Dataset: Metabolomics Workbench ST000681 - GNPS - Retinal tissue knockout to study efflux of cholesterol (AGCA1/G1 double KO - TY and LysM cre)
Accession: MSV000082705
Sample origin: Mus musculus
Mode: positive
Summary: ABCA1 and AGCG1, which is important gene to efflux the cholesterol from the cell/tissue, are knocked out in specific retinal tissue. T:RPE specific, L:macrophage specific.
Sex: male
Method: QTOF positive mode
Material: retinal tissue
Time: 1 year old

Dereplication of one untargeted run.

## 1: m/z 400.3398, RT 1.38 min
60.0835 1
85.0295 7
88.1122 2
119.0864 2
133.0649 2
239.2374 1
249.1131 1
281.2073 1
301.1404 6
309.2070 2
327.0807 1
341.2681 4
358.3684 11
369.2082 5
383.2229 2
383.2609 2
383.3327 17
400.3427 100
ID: acylcarnitine; CAR 16:0; C23H45NO4; [M+H]+.
Peak assignments: 400.3427 C23H46NO4+ (precursor); 341.2681 C20H37O4+ (loss of C3H9N); 239.2374 C16H31O+; 133.0649 C9H9O+; 119.0864 C9H11+; 88.1122 C5H14N+; 85.0295 C4H5O2+

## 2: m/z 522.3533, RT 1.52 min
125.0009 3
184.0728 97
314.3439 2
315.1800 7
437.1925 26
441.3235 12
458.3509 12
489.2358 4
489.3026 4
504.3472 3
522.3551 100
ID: Composition C26H53NO7P+; not identified further. Class: Glycerophospholipids. Estimated probability 1.00.
Peak assignments: 522.3551 C26H53NO7P+ (precursor); 184.0728 C5H15NO4P+

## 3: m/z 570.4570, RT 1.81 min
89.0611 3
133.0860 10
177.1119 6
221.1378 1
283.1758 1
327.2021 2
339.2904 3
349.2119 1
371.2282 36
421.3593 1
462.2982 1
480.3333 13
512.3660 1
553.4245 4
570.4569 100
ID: C29H64NO9+; most likely C29H60O9 as [M+NH4]+. No structure assigned. Estimated probability 0.93.
Ranked candidates for C29H60O9 [M+NH4]+: 0.23 CCCCCCCCCCCC(C)OCCOCCOCCOCCOCCOCCOCCOCCO; 0.06 CCCCCCCCCCCCCOCCOCCOCCOCCOCCOCCOCCOCCO; 0.03 CCCCCCC(CCCCCC)OCCOCCOCCOCCOCCOCCOCCOCCO (in silico); 0.68 something else
Peak assignments: 570.4569 C29H64NO9+ (precursor); 371.2282 C16H35O9+; 327.2021 C14H31O8+; 283.1758 C12H27O7+; 221.1378 C10H21O5+; 177.1119 C8H17O4+; 133.0860 C6H13O3+

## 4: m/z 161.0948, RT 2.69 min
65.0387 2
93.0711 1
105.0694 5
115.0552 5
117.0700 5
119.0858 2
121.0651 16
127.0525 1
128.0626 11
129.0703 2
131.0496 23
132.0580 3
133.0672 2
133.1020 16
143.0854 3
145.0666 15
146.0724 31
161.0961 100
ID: Composition C11H13O+; not identified further. Estimated probability 1.00.
Peak assignments: 161.0961 C11H13O+ (precursor); 146.0724 C10H10O+•; 143.0854 C11H11+ (loss of H2O); 133.1020 C10H13+ (loss of CO); 131.0496 C9H7O+ (loss of C2H6); 129.0703 C10H9+ (loss of CH4O); 128.0626 C10H8+•; 121.0651 C8H9O+ (loss of C3H4); 119.0858 C9H11+ (loss of C2H2O); 117.0700 C9H9+ (loss of C2H4O); 115.0552 C9H7+ (loss of C2H6O); 105.0694 C8H9+ (loss of C3H4O); 65.0387 C5H5+ (loss of C6H8O)

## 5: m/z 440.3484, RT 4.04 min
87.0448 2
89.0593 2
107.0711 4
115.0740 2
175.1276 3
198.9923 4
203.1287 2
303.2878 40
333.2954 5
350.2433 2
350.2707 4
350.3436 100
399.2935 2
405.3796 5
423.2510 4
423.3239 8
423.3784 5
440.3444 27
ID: Level 4: C24H46N3O4+.
Peak assignments: 440.3444 C24H46N3O4+ (precursor); 423.3239 C24H43N2O4+ (loss of NH3); 350.3436 C23H44NO+ (loss of CH2N2O3); 107.0711 C4H11O3+

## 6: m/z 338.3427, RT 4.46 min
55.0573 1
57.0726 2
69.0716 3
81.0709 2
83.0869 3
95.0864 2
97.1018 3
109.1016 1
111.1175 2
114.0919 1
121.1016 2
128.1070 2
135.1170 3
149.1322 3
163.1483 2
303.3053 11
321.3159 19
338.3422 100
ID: Composition C22H44NO+; not identified further. Class: Fatty Acyls. Estimated probability 1.00.
Peak assignments: 338.3422 C22H44NO+ (precursor); 321.3159 C22H41O+ (loss of NH3); 303.3053 C22H39+ (loss of H2O + NH3); 163.1483 C12H19+; 149.1322 C11H17+; 135.1170 C10H15+; 128.1070 C7H14NO+; 121.1016 C9H13+; 114.0919 C6H12NO+; 111.1175 C8H15+; 109.1016 C8H13+; 97.1018 C7H13+; 95.0864 C7H11+; 81.0709 C6H9+

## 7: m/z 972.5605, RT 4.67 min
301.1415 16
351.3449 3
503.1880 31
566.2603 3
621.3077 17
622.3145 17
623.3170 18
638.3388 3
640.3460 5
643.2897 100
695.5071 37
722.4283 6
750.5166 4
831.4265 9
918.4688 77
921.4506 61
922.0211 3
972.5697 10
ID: PI 44:12, C53H79O13P, [M+NH4]+; phosphatidylinositol by its class-specific fragments. Only the total of carbons and double bonds is known.
Peak assignments: 972.5697 C53H83NO13P+ (precursor); 643.2897 C31H48O12P+; 622.3145 C32H49NO9P+; 301.1415 C11H26O7P+

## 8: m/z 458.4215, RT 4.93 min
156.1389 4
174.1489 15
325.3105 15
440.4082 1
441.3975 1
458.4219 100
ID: C27H56NO4+; most likely C27H55NO4 as [M+H]+. No structure assigned. Estimated probability 0.94.
Ranked candidates for C27H55NO4 [M+H]+: 0.10 CCCCCCCCCCCCCCCCCC(=O)OC(C)CN(CC(C)O)CC(C)O (in silico); 0.90 something else
Peak assignments: 458.4219 C27H56NO4+ (precursor); 440.4082 C27H54NO3+ (loss of H2O); 325.3105 C21H41O2+; 174.1489 C9H20NO2+; 156.1389 C9H18NO+

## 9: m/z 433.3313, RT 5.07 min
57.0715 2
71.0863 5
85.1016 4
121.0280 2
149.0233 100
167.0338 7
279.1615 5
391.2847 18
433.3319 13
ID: Composition C27H45O4+; not identified further. Estimated probability 1.00.
Peak assignments: 433.3319 C27H45O4+ (precursor); 391.2847 C24H39O4+ (loss of C3H6); 167.0338 C8H7O4+; 149.0233 C8H5O3+; 71.0863 C5H11+

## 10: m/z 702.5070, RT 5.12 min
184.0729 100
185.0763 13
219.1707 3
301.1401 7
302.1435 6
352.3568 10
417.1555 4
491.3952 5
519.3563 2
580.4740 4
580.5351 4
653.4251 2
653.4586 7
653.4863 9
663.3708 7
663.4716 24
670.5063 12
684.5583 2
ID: PC 30:2, C38H72NO8P, [M+H]+; phosphatidylcholine by its class-specific fragments.
Peak assignments: 653.4586 C37H66O7P+ (loss of CH7NO); 352.3568 C23H46NO+; 301.1401 C11H26O7P+; 184.0729 C5H15NO4P+

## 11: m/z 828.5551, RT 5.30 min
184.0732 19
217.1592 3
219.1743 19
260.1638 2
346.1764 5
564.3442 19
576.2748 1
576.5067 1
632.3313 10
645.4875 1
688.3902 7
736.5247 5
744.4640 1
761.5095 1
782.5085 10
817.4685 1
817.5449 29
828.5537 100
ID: [M+H]+ of PC 40:9, C48H78NO8P (rule-based lipid annotation).
Peak assignments: 828.5537 C48H79NO8P+ (precursor); 761.5095 C44H74O8P+ (loss of C4H5N); 736.5247 C42H75NO7P+ (loss of C6H4O); 564.3442 C31H51NO6P+; 260.1638 C16H22NO2+; 219.1743 C15H23O+; 217.1592 C15H21O+; 184.0732 C5H15NO4P+

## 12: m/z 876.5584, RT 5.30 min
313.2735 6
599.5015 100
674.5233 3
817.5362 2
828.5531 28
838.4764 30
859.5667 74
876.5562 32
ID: Fragments are those of a phosphatidylinositol. Mass fits PI 36:4, C45H79O13P, as [M+NH4]+.
Peak assignments: 876.5562 C45H83NO13P+ (precursor); 599.5015 C39H67O4+; 313.2735 C19H37O3+

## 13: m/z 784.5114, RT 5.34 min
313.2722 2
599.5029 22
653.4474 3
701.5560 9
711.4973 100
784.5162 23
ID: Composition C42H75NO10P+; not identified further. Estimated probability 0.92.
Peak assignments: 784.5162 C42H75NO10P+ (precursor); 711.4973 C40H72O8P+ (loss of C2H3NO2); 599.5029 C39H67O4+

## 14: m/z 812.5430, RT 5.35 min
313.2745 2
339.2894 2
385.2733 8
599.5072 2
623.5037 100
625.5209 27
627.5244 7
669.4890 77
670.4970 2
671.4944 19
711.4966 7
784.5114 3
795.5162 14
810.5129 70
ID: [M+NH4]+ of PG 38:6, C44H75O10P (rule-based lipid annotation).
Peak assignments: 795.5162 C44H76O10P+ (loss of NH3); 711.4966 C40H72O8P+; 669.4890 C38H70O7P+

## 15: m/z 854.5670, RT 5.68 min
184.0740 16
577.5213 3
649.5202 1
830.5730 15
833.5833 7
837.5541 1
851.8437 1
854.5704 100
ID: Level 3: PC 42:10 | C50H80NO8P | [M+H]+. Sum composition; the individual chains are not resolved.
Peak assignments: 854.5704 C50H81NO8P+ (precursor); 577.5213 C37H69O4+; 184.0740 C5H15NO4P+

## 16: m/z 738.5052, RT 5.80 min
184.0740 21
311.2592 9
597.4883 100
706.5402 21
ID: Composition C41H73NO8P+; not identified further. Class: Glycerophospholipids. Estimated probability 0.99.
Peak assignments: 597.4883 C39H65O4+; 311.2592 C19H35O3+; 184.0740 C5H15NO4P+

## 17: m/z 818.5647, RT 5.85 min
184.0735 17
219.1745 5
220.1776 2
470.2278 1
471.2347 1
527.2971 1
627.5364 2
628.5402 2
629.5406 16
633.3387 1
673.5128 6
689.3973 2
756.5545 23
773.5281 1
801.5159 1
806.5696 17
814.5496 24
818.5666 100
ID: Level 4: C47H81NO8P+.
Peak assignments: 818.5666 C47H81NO8P+ (precursor); 628.5402 C37H75NO4P+; 627.5364 C41H71O4+; 219.1745 C15H23O+; 184.0735 C5H15NO4P+

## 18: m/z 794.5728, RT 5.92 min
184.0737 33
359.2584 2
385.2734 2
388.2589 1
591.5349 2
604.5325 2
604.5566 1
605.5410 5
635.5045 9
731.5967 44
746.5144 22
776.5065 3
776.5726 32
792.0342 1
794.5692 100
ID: Formula only (level 4): ion C45H81NO8P+; adduct uncertain.
Peak assignments: 794.5692 C45H81NO8P+ (precursor); 746.5144 C43H73NO7P+ (loss of C2H8O); 604.5325 C38H70NO4+; 359.2584 C23H35O3+; 184.0737 C5H15NO4P+

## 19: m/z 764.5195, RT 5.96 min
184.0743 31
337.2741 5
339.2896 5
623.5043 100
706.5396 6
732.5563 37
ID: Composition C43H75NO8P+; not identified further. Class: Glycerophospholipids. Estimated probability 0.99.
Peak assignments: 623.5043 C41H67O4+; 339.2896 C21H39O3+; 337.2741 C21H37O3+; 184.0743 C5H15NO4P+

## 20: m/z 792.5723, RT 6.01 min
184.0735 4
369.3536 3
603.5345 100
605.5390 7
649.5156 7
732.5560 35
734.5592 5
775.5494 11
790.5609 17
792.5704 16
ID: Composition C42H83NO10P+; not identified further. Class: Glycerophospholipids. Estimated probability 0.98.
Peak assignments: 792.5704 C42H83NO10P+ (precursor); 775.5494 C42H80O10P+ (loss of NH3); 732.5560 C40H79NO8P+ (loss of C2H4O2); 649.5156 C36H74O7P+; 603.5345 C39H71O4+; 184.0735 C5H15NO4P+
